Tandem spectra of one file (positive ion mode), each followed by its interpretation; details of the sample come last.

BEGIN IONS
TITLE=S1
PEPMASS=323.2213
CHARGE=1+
91.912 5
109.101 5 C8H13+
111.044 5 C6H7O2+
123.044 100 C7H7O2+
305.212 40 C19H29O3+ (H2O lost)
323.219 6 precursor
END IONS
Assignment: C19H31O4+; most likely C19H30O4 as [M+H]+. No structure assigned. Observed at 5.7 min.
Possible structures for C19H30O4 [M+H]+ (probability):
O=C(O)CCCCCCCCCCCCc1ccc(O)c(O)c1 (in silico) (0.05)
13-(3,5-dihydroxyphenyl)-12-hydroxytridecan-6-one, CCCCCC(=O)CCCCCC(O)Cc1cc(O)cc(O)c1 (0.03)
1-(3,5-dihydroxyphenyl)-12-hydroxytridecan-2-one, CC(O)CCCCCCCCCC(=O)Cc1cc(O)cc(O)c1 (0.03)
something else (0.89)

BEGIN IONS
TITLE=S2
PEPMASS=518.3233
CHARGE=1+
60.081 3
72.004 3
84.028 3
86.096 20 C5H12N+
91.912 3
102.879 3
104.107 83 C5H14NO+
105.111 3
109.001 3
125.000 4
183.859 3
184.073 100 C5H15NO4P+
518.327 4 precursor
END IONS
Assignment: Lipid: LPC 18:3 (C26H48NO7P, [M+H]+). Observed at 5.7 min.

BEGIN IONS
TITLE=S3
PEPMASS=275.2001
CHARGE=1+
93.070 16 C7H9+
95.086 28 C7H11+
105.070 20 C8H9+
107.086 24 C8H11+
109.101 17 C8H13+
119.086 19 C9H11+
121.101 22 C9H13+
133.101 25 C10H13+
135.117 22 C10H15+
147.117 32 C11H15+
161.133 28 C12H17+
239.179 14 C18H23+ (2 H2O lost)
257.189 14 C18H25O+ (H2O lost)
275.201 100 precursor
END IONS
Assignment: Ion formula C18H27O2+; adduct and structure open. Likely class: Fatty Acyls. Observed at 5.7 min.

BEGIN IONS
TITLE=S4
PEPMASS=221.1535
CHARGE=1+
81.070 15 C6H9+
93.070 16 C7H9+
105.070 18 C8H9+
107.086 39 C8H11+
119.086 23 C9H11+
121.101 8 C9H13+
133.101 13 C10H13+ (C4H8O2 lost)
159.117 19 C12H15+ (C2H6O2 lost)
161.133 100 C12H17+ (C2H4O2 lost)
165.091 10 C10H13O2+ (C4H8 lost)
175.148 18 C13H19+ (CH2O2 lost)
185.133 18 C14H17+ (2 H2O lost)
203.143 36 C14H19O+ (H2O lost)
221.154 67 precursor
END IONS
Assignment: Ion formula C14H21O2+; adduct and structure open. Observed at 5.7 min.

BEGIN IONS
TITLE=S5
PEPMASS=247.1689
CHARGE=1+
81.070 15 C6H9+
95.086 15 C7H11+
105.070 27 C8H9+
119.086 38 C9H11+
133.101 30 C10H13+
145.101 18 C11H13+
147.117 16 C11H15+
159.117 12 C12H15+ (C4H8O2 lost)
185.133 18 C14H17+ (C2H6O2 lost)
187.148 58 C14H19+ (C2H4O2 lost)
201.163 11 C15H21+ (CH2O2 lost)
211.148 30 C16H19+ (2 H2O lost)
229.159 25 C16H21O+ (H2O lost)
247.169 100 precursor
END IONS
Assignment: Ion formula C16H23O2+; adduct and structure open. Possibly formed in the source. Observed at 5.7 min.

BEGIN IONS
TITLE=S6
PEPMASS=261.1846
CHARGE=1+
93.070 12 C7H9+
95.085 20 C7H11+
105.070 18 C8H9+
107.086 15 C8H11+
119.086 29 C9H11+
121.101 13 C9H13+
133.101 31 C10H13+
147.117 24 C11H15+
159.117 14 C12H15+
161.132 14 C12H17+
201.164 26 C15H21+ (C2H4O2 lost)
225.164 23 C17H21+ (2 H2O lost)
243.175 14 C17H23O+ (H2O lost)
261.185 100 precursor
END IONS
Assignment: Ion formula C17H25O2+; adduct and structure open. Possibly formed in the source. Observed at 5.7 min.

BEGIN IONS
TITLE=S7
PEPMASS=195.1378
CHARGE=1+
79.054 7 C6H7+
81.070 45 C6H9+
93.070 30 C7H9+
95.086 17 C7H11+
107.086 21 C8H11+ (C4H8O2 lost)
113.964 9
121.101 6 C9H13+ (C3H6O2 lost)
133.101 10 C10H13+ (C2H6O2 lost)
135.044 15
135.117 100 C10H15+ (C2H4O2 lost)
149.133 16 C11H17+ (CH2O2 lost)
159.117 13 C12H15+ (2 H2O lost)
177.127 30 C12H17O+ (H2O lost)
195.138 15 precursor
END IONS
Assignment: C12H19O2+; most likely C12H18O2 as [M+H]+. No structure assigned. Likely class: Lactones. Observed at 5.7 min.

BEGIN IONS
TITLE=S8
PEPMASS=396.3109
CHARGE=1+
60.081 15 C3H10N+
69.070 3
81.070 2
83.086 3
85.029 100 C4H5O2+
95.085 2
109.101 2
133.101 2
144.102 3
235.206 2
396.311 49 precursor
END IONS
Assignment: Ion formula C23H42NO4+; adduct and structure open. Likely class: Fatty Acyls. Observed at 5.9 min.

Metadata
Species: Mus musculus
Instrument: Q Exactive
Strain: C57BL/6N
Setting: chronic disruption of rhythms
Material: feces
Latitude and longitude as deposited: 40.10 N, 107.25 W
Social defeat: SHC
Time: day -1
Treatment: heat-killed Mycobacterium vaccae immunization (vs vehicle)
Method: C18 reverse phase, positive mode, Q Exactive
Study: ONR Primary - Stool
Accession: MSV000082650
